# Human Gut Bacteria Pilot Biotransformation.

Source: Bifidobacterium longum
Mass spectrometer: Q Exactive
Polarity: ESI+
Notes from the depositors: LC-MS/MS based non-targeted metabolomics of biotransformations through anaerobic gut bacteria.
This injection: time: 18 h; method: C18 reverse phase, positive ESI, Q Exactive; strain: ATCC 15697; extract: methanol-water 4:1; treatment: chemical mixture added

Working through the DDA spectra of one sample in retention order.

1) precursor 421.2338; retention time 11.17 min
421.2340:100 <precursor>
376.2620:8
376.1530:5
321.1446:42 <C12H27NaO6P+>
221.0553:13 <C6H15NaO5P+>
203.0450:14 <C6H13NaO4P+>
194.1425:5
149.0806:6 <C6H13O4+>
146.9821:72 <C2H5NaO4P+>
101.0697:5
90.9776:9
80.9488:7
Interpretation: Likely formula C18H39O7P ([M+Na]+, ion C18H39NaO7P+). Class: Organic phosphoric acids and derivatives.
Possible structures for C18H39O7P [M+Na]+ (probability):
Tri(butoxyethyl)phosphate, CCCCOCCOP(=O)(OCCOCCCC)OCCOCCCC: 0.17
something else: 0.83

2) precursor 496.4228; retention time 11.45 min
496.4227:14 <precursor>
439.7501:6
298.7957:5
283.1759:100 <C12H27O7+>
239.1509:6
177.1124:17
133.0864:61
106.0911:5
89.0605:80
59.0453:4
Interpretation: Likely formula C26H54O7 ([M+NH4]+, ion C26H58NO7+). Class: Organooxygen compounds.
Possible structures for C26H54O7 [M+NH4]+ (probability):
3,6,9,12,15,18-Hexaoxadotriacontan-1-ol, CCCCCCCCCCCCCCOCCOCCOCCOCCOCCOCCO: 0.30
CCCCCCCCCCCCC(C)OCCOCCOCCOCCOCCOCCO (in silico): 0.07
something else: 0.63

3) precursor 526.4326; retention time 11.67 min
327.2022:33 <C14H31O8+>
283.1761:6 <C12H27O7+>
196.0081:5
195.0770:4
177.1130:12
133.0863:72
91.8911:4
89.0604:100
Interpretation: Likely formula C27H56O8 ([M+NH4]+, ion C27H60NO8+). Class: Organooxygen compounds.
Possible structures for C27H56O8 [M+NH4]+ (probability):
CCCCCCCCCCCCCOCCOCCOCCOCCOCCOCCOCCO: 0.19
CCCCCCCCCCCC(C)OCCOCCOCCOCCOCCOCCOCCO (in silico): 0.10
something else: 0.71

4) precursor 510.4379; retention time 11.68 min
510.4450:8
404.2315:9
283.1757:88 <C12H27O7+>
239.1483:10
177.1127:19
133.0862:75
89.0604:100
53.9129:5
Interpretation: Likely formula C27H56O7 ([M+NH4]+, ion C27H60NO7+).
Possible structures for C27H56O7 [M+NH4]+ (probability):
CCCCCCCCCCCCCCCOCCOCCOCCOCCOCCOCCO: 0.36
CCCCCCCCCCCCCC(C)OCCOCCOCCOCCOCCOCCO (in silico): 0.07
something else: 0.57

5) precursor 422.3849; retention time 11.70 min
195.1233:100 <C8H19O5+>
158.9650:7
133.0864:24
90.9773:17
89.0604:41
82.9456:12
Interpretation: Likely formula C23H48O5 ([M+NH4]+, ion C23H52NO5+).
Possible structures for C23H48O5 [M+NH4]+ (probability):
2-[2-[2-(2-pentadecoxyethoxy)ethoxy]ethoxy]ethanol, CCCCCCCCCCCCCCCOCCOCCOCCOCCO: 0.30
CC(C)CCCC(C)CCCC(C)CCOCCOCCOCCOCCO: 0.07
something else: 0.63

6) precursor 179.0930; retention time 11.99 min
179.0929:21 <precursor>
161.0817:2
138.0663:2
137.0825:100 <C6H9N4+ (loss of C2H2O)>
120.0559:6 <C6H6N3+ (loss of C2H5NO)>
110.0718:3
97.0403:4 <C4H5N2O+ (loss of C4H6N2)>
96.0562:4
95.0610:22 <C5H7N2+ (loss of C3H4N2O)>
69.0455:3
68.0503:4 <C4H6N+>
Interpretation: Ion formula C8H11N4O+; adduct and structure open.

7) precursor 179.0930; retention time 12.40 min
179.0931:21 <precursor>
138.0665:2
137.0825:100 <C6H9N4+ (loss of C2H2O)>
120.0564:5 <C6H6N3+ (loss of C2H5NO)>
110.0720:3
97.0401:3
96.0561:3
95.0610:23 <C5H7N2+ (loss of C3H4N2O)>
69.0457:2
68.0504:3
Interpretation: Ion formula C8H11N4O+; adduct and structure open.

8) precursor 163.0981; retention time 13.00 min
163.0980:35 <precursor>
140.0821:20
136.0879:3
123.0794:5
122.0719:33 <C6H8N3+ (loss of C2H3N)>
99.0557:3
98.0722:7 <C4H8N3+ (loss of C4H3N)>
82.0533:6
81.0455:36 <C4H5N2+ (loss of C4H6N2)>
54.0348:100 <C3H4N+>
Interpretation: Ion formula C8H11N4+; adduct and structure open.
